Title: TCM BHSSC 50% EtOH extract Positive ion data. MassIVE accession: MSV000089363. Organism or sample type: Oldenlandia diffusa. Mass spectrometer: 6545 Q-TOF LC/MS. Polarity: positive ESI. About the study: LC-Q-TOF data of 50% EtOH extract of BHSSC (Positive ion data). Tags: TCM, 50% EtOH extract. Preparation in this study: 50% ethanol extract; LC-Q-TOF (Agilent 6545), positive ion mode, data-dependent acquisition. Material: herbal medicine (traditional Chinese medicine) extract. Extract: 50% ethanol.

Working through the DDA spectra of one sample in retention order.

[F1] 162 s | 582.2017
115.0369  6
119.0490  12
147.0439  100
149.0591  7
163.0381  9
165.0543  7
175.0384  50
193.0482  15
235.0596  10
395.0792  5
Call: Ion C23H36NO16+, likely [M+NH4]+ of C23H32O16; structure open. Class: Prenol lipids. (p = 0.92).
Fragment ions: 119.0490 = C8H7O+; 147.0439 = C9H7O2+; 149.0591 = C9H9O2+; 163.0381 = C9H7O3+; 165.0543 = C9H9O3+; 175.0384 = C10H7O3+; 193.0482 = C10H9O4+; 235.0596 = C12H11O5+; 395.0792 = C14H19O13+

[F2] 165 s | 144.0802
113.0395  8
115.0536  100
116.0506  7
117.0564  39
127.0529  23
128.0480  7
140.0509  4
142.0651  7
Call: Composition C10H10N+; not identified further. Class: Indoles and derivatives. (p = 1.00).
Fragment ions: 113.0395 = C9H5+ (loss of CH5N); 115.0536 = C9H7+ (loss of CH3N); 127.0529 = C10H7+ (loss of NH3); 128.0480 = C9H6N+ (loss of CH4)

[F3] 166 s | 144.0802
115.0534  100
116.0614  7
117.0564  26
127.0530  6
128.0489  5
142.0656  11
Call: Composition C10H10N+; not identified further. Class: Indoles and derivatives. (p = 1.00).
Fragment ions: 115.0534 = C9H7+ (loss of CH3N); 127.0530 = C10H7+ (loss of NH3); 128.0489 = C9H6N+ (loss of CH4)

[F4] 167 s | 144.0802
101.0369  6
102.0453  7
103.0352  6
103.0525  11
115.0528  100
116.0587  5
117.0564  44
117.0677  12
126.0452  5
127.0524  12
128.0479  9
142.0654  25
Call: Composition C10H10N+; not identified further. Class: Indoles and derivatives. (p = 0.98).
Fragment ions: 101.0369 = C8H5+ (loss of C2H5N); 103.0525 = C8H7+ (loss of C2H3N); 115.0528 = C9H7+ (loss of CH3N); 127.0524 = C10H7+ (loss of NH3); 128.0479 = C9H6N+ (loss of CH4)

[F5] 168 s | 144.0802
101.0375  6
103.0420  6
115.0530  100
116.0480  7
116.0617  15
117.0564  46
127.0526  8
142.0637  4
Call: Composition C10H10N+; not identified further. Class: Indoles and derivatives. (p = 1.00).
Fragment ions: 101.0375 = C8H5+ (loss of C2H5N); 115.0530 = C9H7+ (loss of CH3N); 116.0480 = C8H6N+ (loss of C2H4); 127.0526 = C10H7+ (loss of NH3)

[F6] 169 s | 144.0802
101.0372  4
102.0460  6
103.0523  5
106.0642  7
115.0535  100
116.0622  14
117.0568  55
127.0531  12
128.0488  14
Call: Composition C10H10N+; not identified further. Class: Indoles and derivatives. (p = 0.98).
Fragment ions: 101.0372 = C8H5+ (loss of C2H5N); 106.0642 = C7H8N+ (loss of C3H2); 115.0535 = C9H7+ (loss of CH3N); 127.0531 = C10H7+ (loss of NH3); 128.0488 = C9H6N+ (loss of CH4)

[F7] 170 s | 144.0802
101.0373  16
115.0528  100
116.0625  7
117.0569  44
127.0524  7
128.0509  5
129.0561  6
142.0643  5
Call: Composition C10H10N+; not identified further. Class: Indoles and derivatives. (p = 1.00).
Fragment ions: 101.0373 = C8H5+ (loss of C2H5N); 115.0528 = C9H7+ (loss of CH3N); 127.0524 = C10H7+ (loss of NH3)

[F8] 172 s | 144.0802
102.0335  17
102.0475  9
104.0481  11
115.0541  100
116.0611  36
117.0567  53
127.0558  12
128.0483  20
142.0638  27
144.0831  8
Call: Composition C10H10N+; not identified further. Class: Indoles and derivatives. (p = 1.00).
Fragment ions: 102.0335 = C7H4N+ (loss of C3H6); 104.0481 = C7H6N+ (loss of C3H4); 115.0541 = C9H7+ (loss of CH3N); 128.0483 = C9H6N+ (loss of CH4)

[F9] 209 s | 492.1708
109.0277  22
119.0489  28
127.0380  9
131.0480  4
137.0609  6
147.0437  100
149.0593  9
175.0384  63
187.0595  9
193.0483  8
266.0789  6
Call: Ion C20H30NO13+, likely [M+NH4]+ of C20H26O13; structure open. Class: Prenol lipids. (p = 0.93).
Candidates for C20H26O13 [M+NH4]+, with the chance of each: CC(=O)OCC1=CC(OC(C)=O)C2C(C(=O)O)=COC(OC3OC(CO)C(O)C(O)C3O)C12, p=0.07; CC(=O)OCC1OC(OC2OC=C(C(=O)O)C3C=CC(O)(COC(C)=O)C23)C(O)C(O)C1O (in silico), p=0.03; other, p=0.90
Fragment ions: 109.0277 = C6H5O2+; 119.0489 = C8H7O+; 127.0380 = C6H7O3+; 131.0480 = C9H7O+; 147.0437 = C9H7O2+; 149.0593 = C9H9O2+; 175.0384 = C10H7O3+; 187.0595 = C8H11O5+; 193.0483 = C10H9O4+; 266.0789 = C16H12NO3+

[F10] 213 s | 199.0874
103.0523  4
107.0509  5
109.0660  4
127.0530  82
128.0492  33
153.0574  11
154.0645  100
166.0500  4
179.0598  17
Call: Ion C12H11N2O+, likely [M+H]+ of C12H10N2O; structure open. (p = 0.93).
Fragment ions: 127.0530 = C10H7+ (loss of C2H4N2O); 128.0492 = C9H6N+ (loss of C3H5NO); 154.0645 = C11H8N+ (loss of CH3NO)

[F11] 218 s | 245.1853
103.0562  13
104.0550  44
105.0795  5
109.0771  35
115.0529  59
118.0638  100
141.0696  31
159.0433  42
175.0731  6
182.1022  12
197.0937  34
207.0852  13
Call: Unassigned.

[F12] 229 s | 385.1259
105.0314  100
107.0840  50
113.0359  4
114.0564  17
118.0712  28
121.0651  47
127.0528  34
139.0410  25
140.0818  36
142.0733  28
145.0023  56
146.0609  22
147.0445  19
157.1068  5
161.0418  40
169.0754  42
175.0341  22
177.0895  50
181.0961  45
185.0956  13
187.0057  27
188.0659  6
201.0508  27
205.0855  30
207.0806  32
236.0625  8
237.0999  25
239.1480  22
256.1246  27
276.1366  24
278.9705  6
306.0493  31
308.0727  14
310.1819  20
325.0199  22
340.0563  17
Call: Not annotated.

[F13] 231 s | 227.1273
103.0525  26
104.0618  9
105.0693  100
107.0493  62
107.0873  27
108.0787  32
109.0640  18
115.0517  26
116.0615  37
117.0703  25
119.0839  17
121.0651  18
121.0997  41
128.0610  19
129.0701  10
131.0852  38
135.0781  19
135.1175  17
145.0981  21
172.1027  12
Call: Ion C12H19O4+, likely [M+H]+ of C12H18O4; structure open. (p = 0.97).
Candidates for C12H18O4 [M+H]+, with the chance of each: 12-hydroxyjasmonic acid, O=C(O)CC1CCC(=O)C1CC=CCCO, p=0.30; Senkyunolide N, CCCCC1OC(=O)C2=C1CCC(O)C2O, p=0.08; 4'-hydroxyjasmonic acid, CC(O)C=CCC1C(=O)CCC1CC(=O)O, p=0.05; 8-hydroxyjasmonic acid, CCC=CC(O)C1C(=O)CCC1CC(=O)O, p=0.04; other, p=0.53
Fragment ions: 103.0525 = C8H7+; 105.0693 = C8H9+; 107.0493 = C7H7O+; 109.0640 = C7H9O+; 117.0703 = C9H9+; 119.0839 = C9H11+; 121.0651 = C8H9O+; 129.0701 = C10H9+ (loss of C2H10O4); 131.0852 = C10H11+ (loss of C2H8O4); 135.1175 = C10H15+ (loss of C2H4O4)

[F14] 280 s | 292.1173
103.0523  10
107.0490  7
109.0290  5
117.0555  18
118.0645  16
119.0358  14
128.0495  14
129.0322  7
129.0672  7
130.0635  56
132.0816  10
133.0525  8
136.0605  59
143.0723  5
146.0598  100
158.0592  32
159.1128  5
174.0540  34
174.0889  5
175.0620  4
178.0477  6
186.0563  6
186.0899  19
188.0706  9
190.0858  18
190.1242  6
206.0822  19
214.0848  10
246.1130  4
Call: Ion C15H18NO5+, likely [M+H]+ of C15H17NO5; structure open. (p = 0.83).
Fragment ions: 107.0490 = C7H7O+; 109.0290 = C6H5O2+; 117.0555 = C5H9O3+; 118.0645 = C8H8N+; 128.0495 = C9H6N+; 129.0322 = C9H5O+; 130.0635 = C9H8N+; 132.0816 = C9H10N+; 136.0605 = C4H10NO4+; 146.0598 = C9H8NO+; 158.0592 = C10H8NO+; 174.0540 = C10H8NO2+; 178.0477 = C9H8NO3+; 186.0899 = C12H12NO+; 188.0706 = C11H10NO2+; 190.0858 = C11H12NO2+; 206.0822 = C11H12NO3+ (loss of C4H6O2); 214.0848 = C13H12NO2+ (loss of C2H6O3); 246.1130 = C14H16NO3+ (loss of CH2O2)

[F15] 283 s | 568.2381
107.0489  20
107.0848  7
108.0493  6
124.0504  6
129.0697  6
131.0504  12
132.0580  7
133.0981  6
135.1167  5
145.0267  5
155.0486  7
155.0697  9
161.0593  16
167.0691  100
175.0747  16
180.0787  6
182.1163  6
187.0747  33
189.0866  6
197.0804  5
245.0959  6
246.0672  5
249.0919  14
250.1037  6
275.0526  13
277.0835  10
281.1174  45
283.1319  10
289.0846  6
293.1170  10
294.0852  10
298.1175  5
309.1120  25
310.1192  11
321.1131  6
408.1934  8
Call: Ion C27H38NO12+, likely [M+NH4]+ of C27H34O12; structure open. (p = 0.98).
Candidates for C27H34O12 [M+NH4]+, with the chance of each: COc1cc(C2Oc3c(OC)cc(C=CCOC4OC(CO)C(O)C(O)C4O)cc3C2CO)cc(OC)c1O (in silico), p=0.12; Scorzonoside, COc1cc(C2Oc3c(OC)cc(C=CCO)cc3C2CO)cc(OC)c1OC1OC(CO)C(O)C(O)C1O, p=0.10; COc1cc(C2Oc3c(OC)cc(C=CCO)cc3C2COC2OC(CO)C(O)C(O)C2O)cc(OC)c1O, p=0.04; other, p=0.74
Fragment ions: 107.0489 = C7H7O+; 107.0848 = C8H11+; 129.0697 = C10H9+; 135.1167 = C10H15+; 145.0267 = C9H5O2+; 155.0486 = C11H7O+; 155.0697 = C8H11O3+; 161.0593 = C10H9O2+; 167.0691 = C9H11O3+; 175.0747 = C11H11O2+; 180.0787 = C13H10N+; 182.1163 = C10H16NO2+; 187.0747 = C12H11O2+; 197.0804 = C10H13O4+; 245.0959 = C18H13O+; 249.0919 = C17H13O2+; 275.0526 = C14H11O6+; 277.0835 = C18H13O3+; 281.1174 = C18H17O3+; 283.1319 = C18H19O3+; 289.0846 = C19H13O3+; 293.1170 = C19H17O3+; 309.1120 = C19H17O4+

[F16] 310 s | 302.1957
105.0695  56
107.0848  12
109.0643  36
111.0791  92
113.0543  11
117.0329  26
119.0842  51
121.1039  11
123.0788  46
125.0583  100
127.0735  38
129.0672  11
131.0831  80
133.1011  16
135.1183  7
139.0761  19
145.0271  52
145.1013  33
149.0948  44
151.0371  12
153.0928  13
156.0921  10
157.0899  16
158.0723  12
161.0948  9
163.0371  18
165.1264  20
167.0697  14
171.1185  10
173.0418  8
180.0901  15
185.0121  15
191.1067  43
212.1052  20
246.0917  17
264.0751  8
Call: Ion C15H28NO5+, likely [M+NH4]+ of C15H24O5; structure open. (p = 0.98).
Fragment ions: 105.0695 = C8H9+; 107.0848 = C8H11+; 109.0643 = C7H9O+; 111.0791 = C7H11O+; 117.0329 = C8H5O+; 119.0842 = C9H11+; 123.0788 = C8H11O+; 125.0583 = C7H9O2+; 127.0735 = C7H11O2+; 139.0761 = C8H11O2+; 145.0271 = C9H5O2+; 145.1013 = C11H13+; 149.0948 = C10H13O+; 151.0371 = C8H7O3+; 161.0948 = C11H13O+; 163.0371 = C9H7O3+; 165.1264 = C11H17O+; 191.1067 = C12H15O2+

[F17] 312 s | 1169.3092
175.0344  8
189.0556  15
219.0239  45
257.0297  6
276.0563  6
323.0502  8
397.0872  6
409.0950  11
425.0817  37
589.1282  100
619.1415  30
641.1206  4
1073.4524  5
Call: No confident match or formula.

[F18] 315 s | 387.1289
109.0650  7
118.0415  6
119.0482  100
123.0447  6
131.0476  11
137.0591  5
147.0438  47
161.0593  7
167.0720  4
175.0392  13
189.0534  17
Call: Ion C17H23O10+, likely [M+H]+ of C17H22O10; structure open. (p = 0.89).
Candidates, with the chance of each: COC(=O)C1=COC(OC2OC(CO)C(O)C(O)C2O)C2C1C=CC21CO1 as [M+H]+ (in silico), p=0.07; Theviridoside, COC(=O)C1=COC(OC2OC(CO)C(O)C(O)C2O)C2C(CO)=CCC12O as [M+H-H2O]+, p=0.07; COC(=O)C1=COC(OC2OC(CO)C(O)C(O)C2O)C2C(C=O)=CCC12 as [M+H]+, p=0.05; COCC1=CC2OC(=O)C3=COC(OC4OC(CO)C(O)C(O)C4O)C1C32 as [M+H]+, p=0.04; gardenoside, COC(=O)C1=COC(OC2OC(CO)C(O)C(O)C2O)C2C1C=CC2(O)CO as [M+H-H2O]+, p=0.04; other, p=0.73
Fragment ions: 109.0650 = C7H9O+; 119.0482 = C8H7O+; 123.0447 = C7H7O2+; 131.0476 = C9H7O+; 137.0591 = C8H9O2+; 147.0438 = C9H7O2+; 161.0593 = C10H9O2+; 175.0392 = C10H7O3+; 189.0534 = C11H9O3+
